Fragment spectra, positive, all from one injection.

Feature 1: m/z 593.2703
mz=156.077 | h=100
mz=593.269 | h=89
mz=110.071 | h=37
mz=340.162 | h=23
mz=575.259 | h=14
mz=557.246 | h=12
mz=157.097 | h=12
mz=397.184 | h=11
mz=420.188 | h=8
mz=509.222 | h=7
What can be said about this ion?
C25H37N8O9+; most likely C25H36N8O9 as [M+H]+. No structure assigned. RT 0.6 min.
Annotated peaks: 110.071: C5H8N3+; 156.077: C6H10N3O2+; 157.097: C7H13N2O2+; 340.162: C14H22N5O5+; 397.184: C16H25N6O6+; 420.188: C19H26N5O6+; 557.246: C25H33N8O7+ (2 H2O lost); 575.259: C25H35N8O8+ (H2O lost); 593.269: precursor

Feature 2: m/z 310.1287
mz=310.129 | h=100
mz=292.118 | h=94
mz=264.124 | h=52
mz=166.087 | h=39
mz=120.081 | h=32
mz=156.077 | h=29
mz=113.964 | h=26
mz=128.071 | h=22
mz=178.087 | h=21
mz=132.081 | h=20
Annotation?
Ion formula C15H20NO6+; adduct and structure open. RT 0.7 min.
Annotated peaks: 120.081: C8H10N+; 128.071: C6H10NO2+; 132.081: C9H10N+; 166.087: C9H12NO2+; 178.087: C10H12NO2+; 264.124: C14H18NO4+ (CH2O2 lost); 292.118: C15H18NO5+ (H2O lost); 310.129: precursor

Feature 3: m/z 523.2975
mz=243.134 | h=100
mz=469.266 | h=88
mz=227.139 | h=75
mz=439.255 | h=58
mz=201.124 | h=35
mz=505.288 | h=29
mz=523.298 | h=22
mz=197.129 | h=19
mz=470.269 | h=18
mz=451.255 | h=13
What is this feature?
C22H43N4O10+; most likely C22H42N4O10 as [M+H]+. No structure assigned. RT 1.4 min.
Possible structures for C22H42N4O10 [M+H]+ (probability): CC(=O)N(O)CCCCCNC(=O)CCC(=O)N(O)CCCCCNCC1(O)OC(CO)C(O)C1O (in silico) 0.12; something else 0.88
Annotated peaks: 197.129: C10H17N2O2+; 227.139: C11H19N2O3+; 243.134: C11H19N2O4+; 469.266: C22H37N4O7+ (3 H2O lost); 505.288: C22H41N4O9+ (H2O lost); 523.298: precursor

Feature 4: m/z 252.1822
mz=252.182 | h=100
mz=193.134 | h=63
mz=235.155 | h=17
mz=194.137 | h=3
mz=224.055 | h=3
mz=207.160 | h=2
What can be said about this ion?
C12H22N5O+; most likely C12H21N5O as [M+H]+. No structure assigned. RT 1.9 min.
Possible structures for C12H21N5O [M+H]+ (probability): Arglecin, CC(C)Cc1ncc(CCCNC(=N)N)[nH]c1=O 0.21; CC(C)C1C(=O)C(CCCNC(=N)N)=NC=C1N 0.08; C=C1NC(CCCN=C(N)N)C(=O)N2CCCC12 (in silico) 0.03; something else 0.68
Annotated peaks: 193.134: C11H17N2O+ (CH5N3 lost); 235.155: C12H19N4O+ (NH3 lost); 252.182: precursor

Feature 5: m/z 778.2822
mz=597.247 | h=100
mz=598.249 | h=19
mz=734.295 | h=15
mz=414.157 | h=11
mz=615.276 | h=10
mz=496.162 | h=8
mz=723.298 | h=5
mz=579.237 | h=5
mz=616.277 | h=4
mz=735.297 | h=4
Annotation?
No confident match or formula. RT 1.9 min.

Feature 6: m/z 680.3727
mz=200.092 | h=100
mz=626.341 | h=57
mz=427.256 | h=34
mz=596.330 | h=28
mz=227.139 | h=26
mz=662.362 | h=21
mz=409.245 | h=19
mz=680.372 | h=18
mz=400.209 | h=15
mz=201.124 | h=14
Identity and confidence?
Best formula C36H47F2N7O4 as [M+H]+; not identified further. RT 2.0 min.
Annotated peaks: 200.092: C9H14NO4+; 409.245: C26H31F2N2+; 626.341: C36H42F2N7O+ (3 H2O lost); 662.362: C36H46F2N7O3+ (H2O lost); 680.372: precursor

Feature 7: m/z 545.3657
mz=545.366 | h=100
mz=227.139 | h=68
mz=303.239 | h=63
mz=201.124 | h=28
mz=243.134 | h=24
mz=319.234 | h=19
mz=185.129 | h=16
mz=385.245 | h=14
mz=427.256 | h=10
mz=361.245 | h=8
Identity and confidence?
Ion formula C25H49N6O7+; adduct and structure open. Likely class: Fatty Acyls. RT 2.2 min.
Annotated peaks: 185.129: C9H17N2O2+; 227.139: C11H19N2O3+; 243.134: C11H19N2O4+; 303.239: C14H31N4O3+; 319.234: C14H31N4O4+; 361.245: C16H33N4O5+; 385.245: C18H33N4O5+; 427.256: C20H35N4O6+; 545.366: precursor

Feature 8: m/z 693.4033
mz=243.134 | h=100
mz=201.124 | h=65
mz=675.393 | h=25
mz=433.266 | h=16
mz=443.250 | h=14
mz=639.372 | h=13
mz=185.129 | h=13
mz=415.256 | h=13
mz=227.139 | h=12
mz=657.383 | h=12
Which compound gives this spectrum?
C30H57N6O12+; most likely C30H56N6O12 as [M+H]+. No structure assigned. RT 2.2 min.
Annotated peaks: 185.129: C9H17N2O2+; 227.139: C11H19N2O3+; 243.134: C11H19N2O4+; 433.266: C19H37N4O7+; 639.372: C30H51N6O9+ (3 H2O lost); 657.383: C30H53N6O10+ (2 H2O lost); 675.393: C30H55N6O11+ (H2O lost)

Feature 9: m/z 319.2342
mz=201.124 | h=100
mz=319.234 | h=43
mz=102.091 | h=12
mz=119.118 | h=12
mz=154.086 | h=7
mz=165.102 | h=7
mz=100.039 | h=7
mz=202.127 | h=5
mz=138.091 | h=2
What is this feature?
C14H31N4O4+; most likely C14H30N4O4 as [M+H]+. No structure assigned. RT 2.3 min.
Possible structures for C14H30N4O4 [M+H]+ (probability): NCCCCCN(O)C(=O)CCC(=O)NCCCCCNO (in silico) 0.15; NCCCCCN(O)C(=O)CCC(=O)N(O)CCCCCN (in silico) 0.06; something else 0.79
Annotated peaks: 100.039: C4H6NO2+; 102.091: C5H12NO+; 119.118: C5H15N2O+; 154.086: C8H12NO2+; 165.102: C9H13N2O+; 319.234: precursor

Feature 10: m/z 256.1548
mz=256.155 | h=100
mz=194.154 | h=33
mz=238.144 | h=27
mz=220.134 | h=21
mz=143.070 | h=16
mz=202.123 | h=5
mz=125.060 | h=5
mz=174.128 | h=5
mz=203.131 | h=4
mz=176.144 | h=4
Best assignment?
C13H22NO4+; most likely C13H21NO4 as [M+H]+. No structure assigned. RT 2.3 min.
Annotated peaks: 125.060: C7H9O2+; 143.070: C7H11O3+; 174.128: C12H16N+ (CH6O4 lost); 176.144: C12H18N+ (CH4O4 lost); 194.154: C12H20NO+ (CH2O3 lost); 202.123: C13H16NO+ (3 H2O lost); 203.131: C13H17NO+•; 220.134: C13H18NO2+ (2 H2O lost); 238.144: C13H20NO3+ (H2O lost); 256.155: precursor

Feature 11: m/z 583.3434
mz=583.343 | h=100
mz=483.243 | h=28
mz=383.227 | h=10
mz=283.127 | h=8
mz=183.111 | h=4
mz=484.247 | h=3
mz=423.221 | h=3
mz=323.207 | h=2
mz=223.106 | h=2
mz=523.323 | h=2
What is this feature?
deferoxamine, CC(=O)N(O)CCCCCNC(=O)CCC(=O)N(O)CCCCCNC(=O)CCC(=O)N(O)CCCCCN or a close isomer (C25H48N6O8, [M+Na]+). Likely class: Fatty Acyls. RT 2.3 min.
Possible structures for C25H48N6O8 [M+Na]+ (probability): deferoxamine, CC(=O)N(O)CCCCCNC(=O)CCC(=O)N(O)CCCCCNC(=O)CCC(=O)N(O)CCCCCN 0.35; CCCC(CNC(=O)CCC(=O)N(O)CCCCCN)N(O)C(=O)CCC(=O)NCCCCCN(O)C(C)=O 0.10; CCC(=O)N(C(=O)N(O)CCCCCN)C(CC)CCN(O)C(=O)CCC(=O)NCCCCCN(O)C(C)=O 0.09; CC(=O)ONCCCCCNC(=O)CCC(=O)N(O)CCCCCNC(=O)CCC(=O)N(O)CCCCCN 0.08; something else 0.38
Annotated peaks: 183.111: C7H16N2NaO2+; 223.106: C9H16N2NaO3+; 383.227: C16H32N4NaO5+; 483.243: C20H36N4NaO8+; 583.343: precursor

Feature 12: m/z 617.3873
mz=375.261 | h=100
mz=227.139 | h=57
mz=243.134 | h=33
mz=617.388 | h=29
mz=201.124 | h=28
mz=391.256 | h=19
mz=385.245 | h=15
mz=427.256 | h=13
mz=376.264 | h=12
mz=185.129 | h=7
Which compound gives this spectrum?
C28H53N6O9+; most likely C28H52N6O9 as [M+H]+. No structure assigned. RT 2.3 min.
Possible structures for C28H52N6O9 [M+H]+ (probability): CCC(=O)NCCCCCN(O)C(=O)CCC(=O)NCCCCCN(O)C(=O)CCC(=O)NCCCCCN(O)C(C)=O 0.19; CC(=O)NCCCCCNC(=O)CCC(=O)N(O)CCCCCNC(=O)CCC(=O)N(O)CCCCCNC(=O)C(C)O (in silico) 0.05; something else 0.76
Annotated peaks: 185.129: C9H17N2O2+; 227.139: C11H19N2O3+; 243.134: C11H19N2O4+; 375.261: C17H35N4O5+; 391.256: C17H35N4O6+; 427.256: C20H35N4O6+; 617.388: precursor

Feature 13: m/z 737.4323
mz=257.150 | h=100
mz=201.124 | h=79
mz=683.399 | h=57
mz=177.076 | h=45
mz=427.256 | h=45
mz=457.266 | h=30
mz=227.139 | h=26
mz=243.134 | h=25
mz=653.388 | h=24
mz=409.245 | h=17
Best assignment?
Level 4: C39H54F2N8O4 | [M+H]+. RT 2.5 min.
Annotated peaks: 227.139: C11H19N2O3+; 243.134: C11H19N2O4+; 257.150: C12H21N2O4+; 683.399: C39H49F2N8O+ (3 H2O lost)

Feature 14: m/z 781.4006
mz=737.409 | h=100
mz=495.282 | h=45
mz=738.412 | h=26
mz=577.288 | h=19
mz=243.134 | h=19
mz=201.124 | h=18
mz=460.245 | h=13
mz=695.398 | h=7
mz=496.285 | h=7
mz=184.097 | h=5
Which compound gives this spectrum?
Not annotated. RT 2.5 min.

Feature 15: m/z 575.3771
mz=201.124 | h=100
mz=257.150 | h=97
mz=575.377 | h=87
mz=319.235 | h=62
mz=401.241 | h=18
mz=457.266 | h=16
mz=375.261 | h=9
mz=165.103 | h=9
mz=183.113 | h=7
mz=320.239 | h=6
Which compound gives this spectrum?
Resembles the [M+H]+ spectrum of deferoxamine (CC(=O)N(O)CCCCCNC(=O)CCC(=O)N(O)CCCCCNC(=O)CCC(=O)N(O)CCCCCN, m/z 561.3606); the precursor differs by +CH2. Likely C26H50N6O8, observed as [M+H]+. Reads as one more CH2 (methylated form or homolog). The formula is firmer than the structure. RT 2.5 min.
Annotated peaks: 165.103: C9H13N2O+; 183.113: C9H15N2O2+; 257.150: C12H21N2O4+; 319.235: C14H31N4O4+; 375.261: C17H35N4O5+; 401.241: C18H33N4O6+; 457.266: C21H37N4O7+; 575.377: precursor

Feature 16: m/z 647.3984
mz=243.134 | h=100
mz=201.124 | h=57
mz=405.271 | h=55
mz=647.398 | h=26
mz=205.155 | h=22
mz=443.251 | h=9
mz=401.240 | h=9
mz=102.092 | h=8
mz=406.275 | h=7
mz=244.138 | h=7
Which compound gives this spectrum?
C29H55N6O10+; most likely C29H54N6O10 as [M+H]+. No structure assigned. RT 2.5 min.
Annotated peaks: 102.092: C5H12NO+; 205.155: C9H21N2O3+; 243.134: C11H19N2O4+; 401.240: C18H33N4O6+; 405.271: C18H37N4O6+; 443.251: C20H35N4O7+; 647.398: precursor

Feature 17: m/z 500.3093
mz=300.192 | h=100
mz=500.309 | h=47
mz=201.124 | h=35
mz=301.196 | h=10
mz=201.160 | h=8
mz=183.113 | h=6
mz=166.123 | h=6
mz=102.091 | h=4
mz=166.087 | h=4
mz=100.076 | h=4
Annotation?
C23H42N5O7+; most likely C23H41N5O7 as [M+H]+. No structure assigned. RT 2.6 min.
Annotated peaks: 100.076: C5H10NO+; 102.091: C5H12NO+; 166.087: C9H12NO2+; 166.123: C10H16NO+; 183.113: C9H15N2O2+; 201.160: C10H21N2O2+; 300.192: C14H26N3O4+; 500.309: precursor

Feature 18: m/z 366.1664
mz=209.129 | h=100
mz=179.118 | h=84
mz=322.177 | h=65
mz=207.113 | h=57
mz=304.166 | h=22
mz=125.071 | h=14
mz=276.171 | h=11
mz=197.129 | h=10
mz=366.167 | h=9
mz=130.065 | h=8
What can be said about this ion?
C17H24N3O6+; most likely C17H23N3O6 as [M+H]+. No structure assigned. Likely class: Carboxylic acids and derivatives. RT 2.7 min.
Annotated peaks: 125.071: C6H9N2O+; 130.065: C9H8N+; 179.118: C10H15N2O+; 197.129: C10H17N2O2+; 207.113: C11H15N2O2+; 209.129: C11H17N2O2+; 276.171: C15H22N3O2+ (C2H2O4 lost); 304.166: C16H22N3O3+ (CH2O3 lost); 322.177: C16H24N3O4+ (CO2 lost); 366.167: precursor

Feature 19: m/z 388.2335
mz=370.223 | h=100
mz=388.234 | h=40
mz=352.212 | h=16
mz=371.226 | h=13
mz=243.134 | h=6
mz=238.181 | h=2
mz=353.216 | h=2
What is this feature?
Best formula C19H33NO7 as [M+H]+; not identified further. RT 2.7 min.
Annotated peaks: 352.212: C19H30NO5+ (2 H2O lost); 370.223: C19H32NO6+ (H2O lost); 388.234: precursor

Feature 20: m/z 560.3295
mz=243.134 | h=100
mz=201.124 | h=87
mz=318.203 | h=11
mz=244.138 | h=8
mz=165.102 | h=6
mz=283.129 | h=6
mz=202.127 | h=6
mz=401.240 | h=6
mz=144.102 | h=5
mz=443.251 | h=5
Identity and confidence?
C25H46N5O9+; most likely C25H45N5O9 as [M+H]+. No structure assigned. RT 2.9 min.
Possible structures for C25H45N5O9 [M+H]+ (probability): CC(=O)N(O)CCCCCNC(=O)CCC(=O)N(O)CCCCCNC(=O)CCC(=O)N(O)CCCCC=O (in silico) 0.09; CC(=O)N(O)CCCCCNC(=O)CCC(=O)N(O)CCCCCNC(=O)CCC(=O)NC(C(=O)O)C(C)C (in silico) 0.03; something else 0.88
Annotated peaks: 144.102: C7H14NO2+; 165.102: C9H13N2O+; 243.134: C11H19N2O4+; 283.129: C13H19N2O5+; 318.203: C14H28N3O5+; 401.240: C18H33N4O6+; 443.251: C20H35N4O7+

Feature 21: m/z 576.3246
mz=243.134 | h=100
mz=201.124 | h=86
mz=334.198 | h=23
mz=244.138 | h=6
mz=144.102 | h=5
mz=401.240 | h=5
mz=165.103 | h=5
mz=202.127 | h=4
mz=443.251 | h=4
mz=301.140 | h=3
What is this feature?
[M+H]+, C25H45N5O10, CC(=O)N(O)CCCCCNC(=O)CCC(=O)N(O)CCCCCNC(=O)CCC(=O)N(O)CCCCC(=O)O, MFO-1 [level 2]. RT 2.9 min.
Annotated peaks: 144.102: C7H14NO2+; 165.103: C9H13N2O+; 243.134: C11H19N2O4+; 301.140: C13H21N2O6+; 334.198: C14H28N3O6+; 401.240: C18H33N4O6+; 443.251: C20H35N4O7+

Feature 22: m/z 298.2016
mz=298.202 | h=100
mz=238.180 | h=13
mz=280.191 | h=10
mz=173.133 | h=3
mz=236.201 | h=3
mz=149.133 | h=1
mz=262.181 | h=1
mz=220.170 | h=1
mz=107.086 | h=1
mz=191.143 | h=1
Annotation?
Ion formula C16H28NO4+; adduct and structure open. RT 2.9 min.
Annotated peaks: 107.086: C8H11+; 149.133: C11H17+; 173.133: C13H17+; 191.143: C13H19O+; 220.170: C14H22NO+ (C2H6O3 lost); 236.201: C15H26NO+ (CH2O3 lost); 238.180: C14H24NO2+ (C2H4O2 lost); 262.181: C16H24NO2+ (2 H2O lost); 280.191: C16H26NO3+ (H2O lost); 298.202: precursor

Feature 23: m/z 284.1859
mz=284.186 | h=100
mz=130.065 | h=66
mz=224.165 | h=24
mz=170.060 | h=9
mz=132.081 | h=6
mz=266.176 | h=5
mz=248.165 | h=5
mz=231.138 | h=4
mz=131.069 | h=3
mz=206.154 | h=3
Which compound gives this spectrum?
Ion formula C15H26NO4+; adduct and structure open. RT 3.0 min.
Annotated peaks: 130.065: C9H8N+; 132.081: C9H10N+; 206.154: C13H20NO+ (C2H6O3 lost); 224.165: C13H22NO2+ (C2H4O2 lost); 231.138: C15H19O2+ (2 H2O + NH3 lost); 248.165: C15H22NO2+ (2 H2O lost); 266.176: C15H24NO3+ (H2O lost); 284.186: precursor

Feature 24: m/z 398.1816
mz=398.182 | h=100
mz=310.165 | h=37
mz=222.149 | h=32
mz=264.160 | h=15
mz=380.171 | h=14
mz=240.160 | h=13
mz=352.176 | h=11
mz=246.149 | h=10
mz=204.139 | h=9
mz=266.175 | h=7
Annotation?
Ion formula C19H28NO8+; adduct and structure open. RT 3.0 min.
Annotated peaks: 204.139: C13H18NO+; 222.149: C13H20NO2+; 240.160: C13H22NO3+; 246.149: C15H20NO2+; 264.160: C15H22NO3+; 266.175: C15H24NO3+; 310.165: C16H24NO5+ (C3H4O3 lost); 352.176: C18H26NO6+ (CH2O2 lost); 380.171: C19H26NO7+ (H2O lost); 398.182: precursor

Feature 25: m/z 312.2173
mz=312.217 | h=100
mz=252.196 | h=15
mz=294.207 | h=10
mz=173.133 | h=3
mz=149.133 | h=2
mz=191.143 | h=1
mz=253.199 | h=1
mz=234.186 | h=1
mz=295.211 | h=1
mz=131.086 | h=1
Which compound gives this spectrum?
Ion formula C17H30NO4+; adduct and structure open. RT 3.1 min.
Possible structures for C17H29NO4 [M+H]+ (probability): COCCC(=O)NCC1C=C(C)C(CC(=O)O)CC1C(C)C 0.11; something else 0.89
Annotated peaks: 131.086: C10H11+; 149.133: C11H17+; 191.143: C13H19O+; 234.186: C15H24NO+ (C2H6O3 lost); 252.196: C15H26NO2+ (C2H4O2 lost); 294.207: C17H28NO3+ (H2O lost); 312.217: precursor

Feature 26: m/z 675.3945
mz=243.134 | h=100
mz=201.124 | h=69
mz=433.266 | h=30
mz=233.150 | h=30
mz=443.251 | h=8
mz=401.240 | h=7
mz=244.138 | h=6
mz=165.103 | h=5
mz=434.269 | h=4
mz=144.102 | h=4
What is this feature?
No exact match. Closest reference: MFO-1, CC(=O)N(O)CCCCCNC(=O)CCC(=O)N(O)CCCCCNC(=O)CCC(=O)N(O)CCCCC(=O)O ([M+H]+ 576.3239), shifted by +99.0684 (+C5H9NO). So [M+H]+ of C30H54N6O11. The link is tentative. RT 3.1 min.
Annotated peaks: 144.102: C7H14NO2+; 165.103: C9H13N2O+; 243.134: C11H19N2O4+; 401.240: C18H33N4O6+; 433.266: C19H37N4O7+

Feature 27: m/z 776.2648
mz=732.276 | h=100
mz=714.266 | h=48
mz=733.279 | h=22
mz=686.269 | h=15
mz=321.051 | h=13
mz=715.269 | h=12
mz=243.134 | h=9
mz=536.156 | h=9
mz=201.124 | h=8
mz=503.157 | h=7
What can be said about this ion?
Not annotated. RT 3.1 min.

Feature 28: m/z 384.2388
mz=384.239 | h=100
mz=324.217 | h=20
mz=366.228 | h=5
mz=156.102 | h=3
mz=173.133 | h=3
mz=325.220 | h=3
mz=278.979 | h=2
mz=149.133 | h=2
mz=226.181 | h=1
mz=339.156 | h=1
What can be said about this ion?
Tentative composition C20H34NO6+. RT 3.2 min.
Annotated peaks: 149.133: C11H17+; 156.102: C8H14NO2+; 173.133: C13H17+; 226.181: C13H24NO2+; 324.217: C18H30NO4+ (C2H4O2 lost); 366.228: C20H32NO5+ (H2O lost); 384.239: precursor

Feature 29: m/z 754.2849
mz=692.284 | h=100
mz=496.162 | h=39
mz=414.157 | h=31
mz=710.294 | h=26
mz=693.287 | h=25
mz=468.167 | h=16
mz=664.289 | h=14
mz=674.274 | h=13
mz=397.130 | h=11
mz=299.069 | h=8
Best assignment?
Unknown. RT 3.2 min.

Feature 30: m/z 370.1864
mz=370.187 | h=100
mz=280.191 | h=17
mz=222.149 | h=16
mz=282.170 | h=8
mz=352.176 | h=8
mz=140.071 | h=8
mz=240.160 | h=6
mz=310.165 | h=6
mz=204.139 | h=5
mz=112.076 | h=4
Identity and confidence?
C18H28NO7+; most likely C18H27NO7 as [M+H]+. No structure assigned. RT 3.3 min.
Annotated peaks: 112.076: C6H10NO+; 140.071: C7H10NO2+; 204.139: C13H18NO+; 222.149: C13H20NO2+; 240.160: C13H22NO3+; 280.191: C16H26NO3+ (C2H2O4 lost); 282.170: C15H24NO4+ (C3H4O3 lost); 310.165: C16H24NO5+ (C2H4O2 lost); 352.176: C18H26NO6+ (H2O lost); 370.187: precursor

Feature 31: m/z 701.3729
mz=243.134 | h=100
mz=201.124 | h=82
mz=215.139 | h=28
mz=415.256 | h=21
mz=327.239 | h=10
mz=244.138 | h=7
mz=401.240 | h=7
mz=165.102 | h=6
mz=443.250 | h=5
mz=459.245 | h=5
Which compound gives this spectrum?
No confident match or formula. RT 3.6 min.

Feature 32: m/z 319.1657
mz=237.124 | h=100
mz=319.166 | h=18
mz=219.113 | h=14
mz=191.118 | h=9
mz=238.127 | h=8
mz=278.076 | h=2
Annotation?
C17H23N2O4+; most likely C17H22N2O4 as [M+H]+. No structure assigned. RT 3.7 min.
Annotated peaks: 191.118: C11H15N2O+; 219.113: C12H15N2O2+; 237.124: C12H17N2O3+ (C5H6O lost); 319.166: precursor

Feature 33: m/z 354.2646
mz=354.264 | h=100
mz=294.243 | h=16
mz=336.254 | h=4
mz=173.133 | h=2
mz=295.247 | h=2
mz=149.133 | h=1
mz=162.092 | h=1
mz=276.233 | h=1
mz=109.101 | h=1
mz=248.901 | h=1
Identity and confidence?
Ion formula C20H36NO4+; adduct and structure open. RT 3.8 min.
Annotated peaks: 109.101: C8H13+; 149.133: C11H17+; 162.092: C10H12NO+; 173.133: C13H17+; 276.233: C18H30NO+ (C2H6O3 lost); 294.243: C18H32NO2+ (C2H4O2 lost); 336.254: C20H34NO3+ (H2O lost); 354.264: precursor

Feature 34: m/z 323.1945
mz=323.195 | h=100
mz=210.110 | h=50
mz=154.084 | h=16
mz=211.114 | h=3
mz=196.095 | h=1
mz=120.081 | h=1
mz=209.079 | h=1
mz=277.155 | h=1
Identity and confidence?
C15H28N2NaO4+; most likely C15H28N2O4 as [M+Na]+. No structure assigned. RT 4.1 min.
Annotated peaks: 154.084: C6H13NNaO2+; 210.110: C9H17NNaO3+; 323.195: precursor

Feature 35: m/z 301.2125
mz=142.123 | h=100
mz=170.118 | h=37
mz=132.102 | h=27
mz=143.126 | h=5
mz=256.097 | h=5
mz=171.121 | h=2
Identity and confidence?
C15H29N2O4+; most likely C15H28N2O4 as [M+H]+. No structure assigned. RT 4.1 min.
Annotated peaks: 132.102: C6H14NO2+; 142.123: C8H16NO+; 170.118: C9H16NO2+

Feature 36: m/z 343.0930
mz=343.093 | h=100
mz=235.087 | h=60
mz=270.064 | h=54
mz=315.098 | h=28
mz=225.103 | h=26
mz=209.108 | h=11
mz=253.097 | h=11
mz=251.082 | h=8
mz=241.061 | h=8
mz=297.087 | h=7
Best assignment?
C17H15N2O6+; most likely C17H14N2O6 as [M+H]+. No structure assigned. RT 4.2 min.
Possible structures for C17H14N2O6 [M+H]+ (probability): CCCc1cc2c(=O)cc(C(=O)O)[nH]c2c2c(=O)cc(C(=O)O)[nH]c12 0.19; CCCc1c2nc(C(=O)O)cc(N)c2cc2c(=O)cc(C(=O)O)oc12 0.10; CC(C)c1cc2c(=O)cc(C(=O)O)[nH]c2c2c(=O)cc(C(=O)O)[nH]c12 0.10; something else 0.61
Annotated peaks: 209.108: C14H13N2+; 225.103: C14H13N2O+; 235.087: C15H11N2O+; 241.061: C13H9N2O3+; 251.082: C15H11N2O2+ (C2H4O4 lost); 253.097: C15H13N2O2+ (C2H2O4 lost); 270.064: C14H10N2O4+•; 297.087: C16H13N2O4+ (CH2O2 lost); 315.098: C16H15N2O5+ (CO lost); 343.093: precursor

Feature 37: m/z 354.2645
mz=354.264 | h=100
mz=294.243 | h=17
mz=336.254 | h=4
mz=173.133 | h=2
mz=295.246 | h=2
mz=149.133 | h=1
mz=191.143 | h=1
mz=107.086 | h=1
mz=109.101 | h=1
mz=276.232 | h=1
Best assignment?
Ion formula C20H36NO4+; adduct and structure open. RT 4.2 min.
Annotated peaks: 107.086: C8H11+; 109.101: C8H13+; 149.133: C11H17+; 173.133: C13H17+; 191.143: C13H19O+; 276.232: C18H30NO+ (C2H6O3 lost); 294.243: C18H32NO2+ (C2H4O2 lost); 336.254: C20H34NO3+ (H2O lost); 354.264: precursor

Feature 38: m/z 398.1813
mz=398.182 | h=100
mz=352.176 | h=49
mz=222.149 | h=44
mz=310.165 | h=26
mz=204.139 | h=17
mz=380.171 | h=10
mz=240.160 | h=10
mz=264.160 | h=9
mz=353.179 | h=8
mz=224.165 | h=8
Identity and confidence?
Ion formula C19H28NO8+; adduct and structure open. RT 4.4 min.
Annotated peaks: 204.139: C13H18NO+; 222.149: C13H20NO2+; 224.165: C13H22NO2+; 240.160: C13H22NO3+; 264.160: C15H22NO3+; 310.165: C16H24NO5+ (C3H4O3 lost); 352.176: C18H26NO6+ (CH2O2 lost); 380.171: C19H26NO7+ (H2O lost); 398.182: precursor

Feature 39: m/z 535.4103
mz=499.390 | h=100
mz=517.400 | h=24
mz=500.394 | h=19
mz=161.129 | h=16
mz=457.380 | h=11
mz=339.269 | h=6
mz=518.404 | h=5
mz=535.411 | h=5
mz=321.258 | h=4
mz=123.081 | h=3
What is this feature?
C31H55N2O5+; most likely C31H54N2O5 as [M+H]+. No structure assigned. Likely class: Steroids and steroid derivatives. RT 5.4 min.
Possible structures for C31H54N2O5 [M+H]+ (probability): CC(=O)N(O)CCCCCNC(=O)CCC(C)C1CCC2C3C(O)CC4CC(O)CCC4(C)C3CCC12C (in silico) 0.06; CC(=O)N(O)CCCCCNC(=O)CCC(C)C1CCC2C3CCC4CC(O)CCC4(C)C3CC(O)C12C (in silico) 0.05; something else 0.89
Annotated peaks: 161.129: C7H17N2O2+; 457.380: C29H49N2O2+ (C2H6O3 lost); 499.390: C31H51N2O3+ (2 H2O lost); 517.400: C31H53N2O4+ (H2O lost); 535.411: precursor

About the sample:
Organism: Streptomyces sp. BK340
Mass spectrometer: Q Exactive
Medium: R2A
Strain: Streptomyces sp. BK340
Material: culture supernatant
Extract: methanol-water (1:1)
Method: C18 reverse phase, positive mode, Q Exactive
Study: Populus trees 153 microbial isolates
